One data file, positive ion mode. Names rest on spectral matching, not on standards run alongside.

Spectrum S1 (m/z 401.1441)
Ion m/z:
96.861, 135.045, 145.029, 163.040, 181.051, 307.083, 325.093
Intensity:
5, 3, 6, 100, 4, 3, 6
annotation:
-, -, C9H5O2+, C9H7O3+, C9H9O4+, -, C15H17O8+
-> C18H25O10+; most likely C18H24O10 as [M+H]+. No structure assigned.
Candidates for C18H24O10 [M+H]+, with the chance of each: CC(CO)OC1OC(COC(=O)C=Cc2ccc(O)c(O)c2)C(O)C(O)C1O, p=14%; something else, p=86%

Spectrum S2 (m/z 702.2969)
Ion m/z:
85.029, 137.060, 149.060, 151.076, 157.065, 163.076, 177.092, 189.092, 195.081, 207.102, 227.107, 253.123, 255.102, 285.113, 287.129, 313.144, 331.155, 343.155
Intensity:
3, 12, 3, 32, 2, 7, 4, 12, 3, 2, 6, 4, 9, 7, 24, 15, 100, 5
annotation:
-, C8H9O2+, -, C9H11O2+, -, C10H11O2+, -, C12H13O2+, -, -, C15H15O2+, -, C16H15O3+, C17H17O4+, C17H19O4+, C19H21O4+, C19H23O5+, C20H23O5+
-> C32H48NO16+; most likely C32H44O16 as [M+NH4]+. No structure assigned. Likely class: 2-arylbenzofuran flavonoids.

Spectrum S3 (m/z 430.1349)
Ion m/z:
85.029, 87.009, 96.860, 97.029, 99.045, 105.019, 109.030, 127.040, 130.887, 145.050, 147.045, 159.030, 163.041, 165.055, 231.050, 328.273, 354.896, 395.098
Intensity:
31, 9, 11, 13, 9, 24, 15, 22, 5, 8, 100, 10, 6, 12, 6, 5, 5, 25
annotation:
C4H5O2+, C3H3O3+, -, C5H5O2+, C5H7O2+, C3H5O4+, C6H5O2+, C6H7O3+, -, C6H9O4+, C9H7O2+, C6H7O5+, C9H7O3+, C9H9O3+, -, -, -, C18H19O10+
-> C18H24NO11+; most likely C18H20O11 as [M+NH4]+. No structure assigned. Likely class: Organooxygen compounds.
Candidates for C18H20O11 [M+NH4]+, with the chance of each: O=C(O)C=Cc1ccc(OC2OC(COC(=O)CC(=O)O)C(O)C(O)C2O)cc1 (in silico), p=19%; something else, p=81%

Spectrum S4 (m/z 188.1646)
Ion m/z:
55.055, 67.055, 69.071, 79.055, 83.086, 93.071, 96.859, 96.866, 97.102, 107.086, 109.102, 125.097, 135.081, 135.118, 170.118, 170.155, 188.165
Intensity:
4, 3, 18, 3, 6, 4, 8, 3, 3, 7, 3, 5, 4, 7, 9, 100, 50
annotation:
-, -, C5H9+, -, C6H11+, -, -, -, -, C8H11+, -, C8H13O+, -, C10H15+, -, C10H20NO+, C10H22NO2+ (precursor)
-> Ion formula C10H22NO2+; adduct and structure open.

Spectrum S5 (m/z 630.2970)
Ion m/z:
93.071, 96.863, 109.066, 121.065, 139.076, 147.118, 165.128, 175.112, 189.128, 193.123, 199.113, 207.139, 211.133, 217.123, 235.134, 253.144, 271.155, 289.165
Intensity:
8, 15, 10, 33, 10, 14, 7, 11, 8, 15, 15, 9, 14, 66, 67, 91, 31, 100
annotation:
C7H9+, -, C7H9O+, C8H9O+, C8H11O2+, C11H15+, C11H17O+, C12H15O+, C13H17O+, C12H17O2+, C14H15O+, C13H19O2+, C12H19O3+, C14H17O2+, C14H19O3+, C14H21O4+, C14H23O5+, C14H25O6+
-> C26H48NO16+; most likely C26H44O16 as [M+NH4]+. No structure assigned.
Candidates for C26H44O16 [M+NH4]+, with the chance of each: CC(CC=CCC(C)C(CC(=O)O)OC1OC(CO)C(O)C(O)C1O)C(CC(=O)O)OC1OC(CO)C(O)C(O)C1O, p=17%; something else, p=83%

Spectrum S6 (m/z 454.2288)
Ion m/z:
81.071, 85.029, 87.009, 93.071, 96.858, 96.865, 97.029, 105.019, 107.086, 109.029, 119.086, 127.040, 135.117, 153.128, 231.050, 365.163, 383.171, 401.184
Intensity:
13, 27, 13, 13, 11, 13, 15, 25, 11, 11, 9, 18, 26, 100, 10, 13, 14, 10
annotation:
C6H9+, C4H5O2+, C3H3O3+, C7H9+, -, -, C5H5O2+, C3H5O4+, C8H11+, C6H5O2+, C9H11+, C6H7O3+, C10H15+, C10H17O+, C9H11O7+, C19H25O7+, C19H27O8+, C19H29O9+
-> C19H36NO11+; most likely C19H32O11 as [M+NH4]+. No structure assigned.

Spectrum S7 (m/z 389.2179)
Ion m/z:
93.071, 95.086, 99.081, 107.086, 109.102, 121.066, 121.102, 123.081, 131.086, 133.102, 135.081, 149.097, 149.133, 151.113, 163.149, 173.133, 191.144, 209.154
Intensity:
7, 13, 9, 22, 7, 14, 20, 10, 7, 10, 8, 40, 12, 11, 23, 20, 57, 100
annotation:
C7H9+, C7H11+, C6H11O+, C8H11+, C8H13+, C8H9O+, C9H13+, C8H11O+, C10H11+, C10H13+, C9H11O+, C10H13O+, C11H17+, C10H15O+, C12H19+, C13H17+, C13H19O+, C13H21O2+
-> Ion formula C19H33O8+; adduct and structure open. Likely class: Fatty Acyls.

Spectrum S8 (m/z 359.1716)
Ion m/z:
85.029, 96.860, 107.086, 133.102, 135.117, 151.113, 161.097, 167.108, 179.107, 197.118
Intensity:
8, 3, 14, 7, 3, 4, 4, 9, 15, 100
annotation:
C4H5O2+, -, C8H11+, C10H13+, -, -, -, C10H15O2+, C11H15O2+, C11H17O3+
-> C17H27O8+; most likely C17H26O8 as [M+H]+. No structure assigned.

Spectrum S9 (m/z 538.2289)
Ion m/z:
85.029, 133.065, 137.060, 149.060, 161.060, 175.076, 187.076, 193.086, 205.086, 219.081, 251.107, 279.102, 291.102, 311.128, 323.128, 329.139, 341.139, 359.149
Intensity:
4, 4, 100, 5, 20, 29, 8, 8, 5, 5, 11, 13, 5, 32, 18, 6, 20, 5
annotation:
C4H5O2+, C9H9O+, C8H9O2+, C9H9O2+, C10H9O2+, C11H11O2+, C12H11O2+, C11H13O3+, C12H13O3+, C16H11O+, C17H15O2+, C18H15O3+, C19H15O3+, C19H19O4+, -, C19H21O5+, C20H21O5+, C20H23O6+
-> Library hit: Dehydrodiconiferyl alcohol 4-O-beta-D-glucopyranoside; C26H32O11; [M+NH4]+; COc1cc(C2Oc3c(OC)cc(C=CCO)cc3C2CO)ccc1OC1OC(CO)C(O)C(O)C1O. Isomers are not excluded.

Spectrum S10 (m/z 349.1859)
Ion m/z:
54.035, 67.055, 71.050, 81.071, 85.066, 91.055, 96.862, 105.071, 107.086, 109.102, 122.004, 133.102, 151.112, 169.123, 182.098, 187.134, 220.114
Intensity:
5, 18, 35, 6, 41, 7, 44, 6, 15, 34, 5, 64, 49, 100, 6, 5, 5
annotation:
-, C5H7+, C4H7O+, C6H9+, C5H9O+, C7H7+, -, C8H9+, C8H11+, C8H13+, -, C10H13+, C10H15O+, C10H17O2+, -, C10H19O3+, -
-> Ion formula C16H29O8+; adduct and structure open.

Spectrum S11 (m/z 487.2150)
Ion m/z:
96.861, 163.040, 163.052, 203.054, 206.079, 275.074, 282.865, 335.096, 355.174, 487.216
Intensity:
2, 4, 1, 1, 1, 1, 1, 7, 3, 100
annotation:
-, C9H7O3+, -, C6H12NaO6+, -, C9H16NaO8+, -, C11H20NaO10+, C16H28NaO7+, C21H36NaO11+ (precursor)
-> C21H36NaO11+; most likely C21H36O11 as [M+Na]+. No structure assigned.

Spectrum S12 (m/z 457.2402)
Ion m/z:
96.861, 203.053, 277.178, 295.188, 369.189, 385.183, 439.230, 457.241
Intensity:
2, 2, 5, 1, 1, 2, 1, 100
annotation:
-, C6H12NaO6+, C15H26NaO3+, -, C17H30NaO7+, -, C21H36NaO8+, C21H38NaO9+ (precursor)
-> C21H38NaO9+; most likely C21H38O9 as [M+Na]+. No structure assigned.

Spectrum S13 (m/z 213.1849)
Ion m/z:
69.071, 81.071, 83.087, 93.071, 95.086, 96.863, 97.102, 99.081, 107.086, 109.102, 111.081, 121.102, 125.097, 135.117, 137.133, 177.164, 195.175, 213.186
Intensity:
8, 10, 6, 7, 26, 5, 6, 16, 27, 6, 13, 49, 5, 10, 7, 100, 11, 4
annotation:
C5H9+, C6H9+, C6H11+, C7H9+, C7H11+, -, C7H13+, C6H11O+, C8H11+, C8H13+, C7H11O+, -, C8H13O+, C10H15+, C10H17+, C13H21+, C13H23O+, C13H25O2+ (precursor)
-> Ion formula C13H25O2+; adduct and structure open.

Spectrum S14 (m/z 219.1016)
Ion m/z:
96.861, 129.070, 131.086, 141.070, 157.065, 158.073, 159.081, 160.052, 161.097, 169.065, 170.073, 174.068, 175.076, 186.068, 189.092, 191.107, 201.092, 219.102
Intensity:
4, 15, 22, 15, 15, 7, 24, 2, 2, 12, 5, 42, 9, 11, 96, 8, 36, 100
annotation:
-, C10H9+, C10H11+, C11H9+, C11H9O+, -, C11H11O+, -, -, C12H9O+, -, C11H10O2+•, C11H11O2+, C12H10O2+•, C12H13O2+, C12H15O2+, C13H13O2+, C13H15O3+ (precursor)
-> Ion formula C13H15O3+; adduct and structure open.

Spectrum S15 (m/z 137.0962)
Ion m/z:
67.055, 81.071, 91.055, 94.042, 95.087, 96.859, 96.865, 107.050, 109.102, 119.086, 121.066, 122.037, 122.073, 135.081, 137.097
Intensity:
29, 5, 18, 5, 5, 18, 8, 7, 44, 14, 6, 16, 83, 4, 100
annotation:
C5H7+, C6H9+, C7H7+, -, C7H11+, -, -, C7H7O+, C8H13+, C9H11+, C8H9O+, -, C8H10O+•, -, C9H13O+ (precursor)
-> Ion formula C9H13O+; adduct and structure open.

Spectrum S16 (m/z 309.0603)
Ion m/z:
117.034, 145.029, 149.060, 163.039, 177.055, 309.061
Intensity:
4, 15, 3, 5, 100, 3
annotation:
-, C9H5O2+, -, C9H7O3+, C10H9O3+, C14H13O8+ (precursor)
-> Ion formula C14H13O8+; adduct and structure open. Likely class: Cinnamic acids and derivatives.

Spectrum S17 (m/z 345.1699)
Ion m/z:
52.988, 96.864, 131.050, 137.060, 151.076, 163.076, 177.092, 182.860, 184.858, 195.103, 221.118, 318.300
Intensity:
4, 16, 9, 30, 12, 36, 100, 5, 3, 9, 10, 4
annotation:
-, -, C9H7O+, C8H9O2+, C9H11O2+, C10H11O2+, C11H13O2+, -, -, C11H15O3+, C13H17O3+, -
-> Ion formula C20H25O5+; adduct and structure open.

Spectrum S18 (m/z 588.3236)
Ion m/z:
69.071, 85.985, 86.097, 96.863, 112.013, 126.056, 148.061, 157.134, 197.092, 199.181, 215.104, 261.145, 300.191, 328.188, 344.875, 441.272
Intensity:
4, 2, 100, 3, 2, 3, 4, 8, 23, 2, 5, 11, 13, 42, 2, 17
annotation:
-, -, C5H12N+, -, -, -, -, C8H17N2O+, C9H13N2O3+, -, C9H15N2O4+, C11H21N2O5+, -, C15H26N3O5+, -, -
-> C26H46N5O10+; most likely C26H45N5O10 as [M+H]+. No structure assigned. Likely class: Carboxylic acids and derivatives.
Candidates for C26H45N5O10 [M+H]+, with the chance of each: CCC(C)C(NC(=O)C(C)NC(=O)C(NC(C)=O)C(C)O)C(=O)NC(C(=O)NC(CCC(=O)O)C(=O)O)C(C)CC (in silico), p=15%; something else, p=85%

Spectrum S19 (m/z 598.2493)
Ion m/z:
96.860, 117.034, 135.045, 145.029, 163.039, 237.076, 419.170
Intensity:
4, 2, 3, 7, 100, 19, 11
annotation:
-, -, -, C9H5O2+, C9H7O3+, C12H13O5+, -
-> C28H40NO13+; most likely C28H36O13 as [M+NH4]+. No structure assigned.

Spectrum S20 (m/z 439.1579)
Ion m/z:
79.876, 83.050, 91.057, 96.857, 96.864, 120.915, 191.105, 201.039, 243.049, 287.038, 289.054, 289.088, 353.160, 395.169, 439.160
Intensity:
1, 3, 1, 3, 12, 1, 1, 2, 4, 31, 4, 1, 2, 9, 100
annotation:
-, C5H7O+, -, -, -, -, C10H16NaO2+, C6H10NaO6+, C8H12NaO7+, C9H12NaO9+, C9H14NaO9+, -, C16H26NaO7+, C18H28NaO8+, C19H28NaO10+ (precursor)
-> C19H28NaO10+; most likely C19H28O10 as [M+Na]+. No structure assigned.

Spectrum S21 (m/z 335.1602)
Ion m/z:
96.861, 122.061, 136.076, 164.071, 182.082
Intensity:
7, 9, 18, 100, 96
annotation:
-, C7H8NO+, C8H10NO+, C9H10NO2+, C9H12NO3+
-> Ion formula C17H23N2O5+; adduct and structure open.
Candidates for C17H22N2O5 [M+H]+, with the chance of each: CC(=O)c1c(C)[nH]c(C(=O)N2CC3COCCC3(C(=O)O)C2)c1C, p=34%; something else, p=66%

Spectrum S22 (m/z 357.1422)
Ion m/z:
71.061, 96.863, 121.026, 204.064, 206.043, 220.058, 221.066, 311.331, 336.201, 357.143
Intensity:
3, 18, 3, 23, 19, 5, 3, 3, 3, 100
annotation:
C3H7N2+, -, -, C9H11NNaO3+, C8H9NNaO4+, C9H11NNaO4+, -, -, -, C17H22N2NaO5+ (precursor)
-> Ion formula C17H22N2NaO5+; adduct and structure open. This ion alone may not settle the call.

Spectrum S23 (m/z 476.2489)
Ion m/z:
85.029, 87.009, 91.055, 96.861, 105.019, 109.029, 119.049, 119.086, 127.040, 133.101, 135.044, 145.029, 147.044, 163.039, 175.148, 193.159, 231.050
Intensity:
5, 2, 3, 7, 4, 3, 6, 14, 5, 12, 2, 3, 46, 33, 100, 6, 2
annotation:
C4H5O2+, -, -, -, C3H5O4+, -, C8H7O+, C9H11+, C6H7O3+, C10H13+, -, -, C9H7O2+, C9H7O3+, C13H19+, C13H21O+, -
-> C22H38NO10+; most likely C22H34O10 as [M+NH4]+. No structure assigned.

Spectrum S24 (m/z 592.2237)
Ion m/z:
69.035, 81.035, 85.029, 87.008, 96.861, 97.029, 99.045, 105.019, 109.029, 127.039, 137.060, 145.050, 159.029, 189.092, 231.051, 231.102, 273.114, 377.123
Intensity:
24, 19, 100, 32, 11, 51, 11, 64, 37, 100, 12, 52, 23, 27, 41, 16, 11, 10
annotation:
C4H5O+, C5H5O+, C4H5O2+, C3H3O3+, -, C5H5O2+, C5H7O2+, C3H5O4+, C6H5O2+, C6H7O3+, C8H9O2+, C6H9O4+, C6H7O5+, C12H13O2+, C9H11O7+, C14H15O3+, C16H17O4+, -
-> C25H38NO15+; most likely C25H34O15 as [M+NH4]+. No structure assigned.

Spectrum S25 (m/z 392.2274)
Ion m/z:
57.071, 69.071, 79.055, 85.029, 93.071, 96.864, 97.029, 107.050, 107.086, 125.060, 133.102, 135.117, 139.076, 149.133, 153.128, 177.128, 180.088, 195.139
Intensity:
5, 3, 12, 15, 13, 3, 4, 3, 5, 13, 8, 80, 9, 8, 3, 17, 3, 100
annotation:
C4H9+, C5H9+, C6H7+, C4H5O2+, C7H9+, -, C5H5O2+, C7H7O+, C8H11+, C7H9O2+, C10H13+, C10H15+, C8H11O2+, C11H17+, C10H17O+, C12H17O+, C6H14NO5+, C12H19O2+
-> Neutral formula C18H30O8 ([M+NH4]+); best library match 2-[2-[(Z)-pent-2-enyl]-3-[3,4,5-trihydroxy-6-(hydroxymethyl)oxan-2-yl]oxycyclopentyl]acetic acid, SMILES CCC=CCC1C(CC(=O)O)CCC1OC1OC(CO)C(O)C(O)C1O. Isomers are not excluded. Belongs to Fatty Acyls.

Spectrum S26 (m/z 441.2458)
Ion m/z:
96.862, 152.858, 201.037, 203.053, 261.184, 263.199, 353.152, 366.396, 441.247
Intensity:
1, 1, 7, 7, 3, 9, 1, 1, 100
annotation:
-, -, C6H10NaO6+, C6H12NaO6+, C15H26NaO2+, C15H28NaO2+, -, -, C21H38NaO8+ (precursor)
-> C21H38NaO8+; most likely C21H38O8 as [M+Na]+. No structure assigned.

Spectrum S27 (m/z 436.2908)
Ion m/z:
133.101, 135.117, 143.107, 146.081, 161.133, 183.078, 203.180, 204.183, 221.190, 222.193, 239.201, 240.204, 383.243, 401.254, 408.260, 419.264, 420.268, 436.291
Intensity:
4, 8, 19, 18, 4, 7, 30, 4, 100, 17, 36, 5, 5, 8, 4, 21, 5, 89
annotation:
-, C10H15+, C8H15O2+, C6H12NO3+, -, -, C15H23+, -, C15H25O+, -, C15H27O2+, -, C21H35O6+, C21H37O7+, -, C21H39O8+, -, C21H42NO8+ (precursor)
-> Ion formula probably C21H42NO8+.

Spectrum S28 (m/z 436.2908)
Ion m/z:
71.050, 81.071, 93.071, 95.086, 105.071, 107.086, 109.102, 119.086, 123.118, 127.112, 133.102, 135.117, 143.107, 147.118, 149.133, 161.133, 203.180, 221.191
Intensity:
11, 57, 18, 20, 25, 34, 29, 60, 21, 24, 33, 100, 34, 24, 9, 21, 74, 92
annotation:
C4H7O+, C6H9+, C7H9+, C7H11+, C8H9+, C8H11+, C8H13+, C9H11+, C9H15+, C8H15O+, C10H13+, C10H15+, C8H15O2+, C11H15+, C11H17+, C12H17+, C15H23+, C15H25O+
-> C21H42NO8+; most likely C21H38O8 as [M+NH4]+. No structure assigned.

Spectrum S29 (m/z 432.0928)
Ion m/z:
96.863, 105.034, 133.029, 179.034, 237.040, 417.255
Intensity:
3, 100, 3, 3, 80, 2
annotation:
-, C7H5O+, -, -, C11H9O6+, -
-> Formula only (level 4): C20H14O10, [M+NH4]+.
